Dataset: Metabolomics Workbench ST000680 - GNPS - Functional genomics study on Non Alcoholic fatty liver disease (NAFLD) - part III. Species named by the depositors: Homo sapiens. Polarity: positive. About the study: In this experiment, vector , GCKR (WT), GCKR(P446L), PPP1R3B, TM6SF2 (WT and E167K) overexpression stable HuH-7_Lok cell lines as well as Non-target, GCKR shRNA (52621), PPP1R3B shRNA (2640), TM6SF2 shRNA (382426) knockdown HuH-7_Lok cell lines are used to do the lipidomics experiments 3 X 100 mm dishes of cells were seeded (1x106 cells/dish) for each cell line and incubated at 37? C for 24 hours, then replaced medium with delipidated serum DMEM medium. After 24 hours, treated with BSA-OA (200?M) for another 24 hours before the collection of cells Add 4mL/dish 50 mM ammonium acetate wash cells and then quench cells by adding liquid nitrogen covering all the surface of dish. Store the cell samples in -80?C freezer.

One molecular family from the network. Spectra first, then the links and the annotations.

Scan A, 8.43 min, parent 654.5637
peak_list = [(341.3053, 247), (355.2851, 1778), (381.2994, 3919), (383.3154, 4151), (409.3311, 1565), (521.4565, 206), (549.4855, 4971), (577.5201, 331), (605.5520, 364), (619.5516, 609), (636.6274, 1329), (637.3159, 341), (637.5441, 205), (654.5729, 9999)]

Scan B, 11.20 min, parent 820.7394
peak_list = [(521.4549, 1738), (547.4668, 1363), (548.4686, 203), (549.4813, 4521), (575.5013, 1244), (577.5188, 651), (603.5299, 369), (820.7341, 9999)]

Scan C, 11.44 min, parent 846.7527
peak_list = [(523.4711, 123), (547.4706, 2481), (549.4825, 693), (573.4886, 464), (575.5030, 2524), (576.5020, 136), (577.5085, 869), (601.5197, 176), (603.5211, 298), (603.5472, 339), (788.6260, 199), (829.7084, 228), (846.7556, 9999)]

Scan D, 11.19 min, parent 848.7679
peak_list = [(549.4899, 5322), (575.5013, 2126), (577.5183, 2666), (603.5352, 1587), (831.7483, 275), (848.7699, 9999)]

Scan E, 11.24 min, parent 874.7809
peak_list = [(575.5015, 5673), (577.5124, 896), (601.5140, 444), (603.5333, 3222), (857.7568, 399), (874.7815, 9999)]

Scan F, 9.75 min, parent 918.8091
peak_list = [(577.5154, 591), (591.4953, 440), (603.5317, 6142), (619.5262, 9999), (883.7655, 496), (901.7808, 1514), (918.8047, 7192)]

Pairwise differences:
D to E: +26.0130, +C2H2
B to D: +28.0284, +C2H4
C to D: +2.0151, +H2
A to D: +194.2042, +C14H26
E to F: +44.0282, +C2H4O

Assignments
D: Lipid: TG 50:2 (C53H98O6, [M+NH4]+).
E: Fragments: 857.7568 C55H101O6+, 603.5333 C39H71O4+, 575.5015 C37H67O4+. Lipid: TG 52:3 (C55H100O6, [M+NH4]+).
B: Assigned ions: 577.5188 C37H69O4+, 575.5013 C37H67O4+, 521.4549 C33H61O4+. Level 3: TG 48:2 | C51H94O6 | [M+NH4]+.
C: The ion is C53H100NO6+. Likely class: Glycerolipids.
A: Main product ions: 549.4855 C35H65O4+, 383.3154 C23H43O4+. Lipid: TG 36:1 (C39H72O6, [M+NH4]+).
F: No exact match. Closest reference: TG 54:4 ([M+NH4]+ 900.8015), shifted by +18.0106 (+H2O). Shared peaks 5, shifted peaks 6. Ion formula C57H108NO7+. Treat the relationship as a lead only.
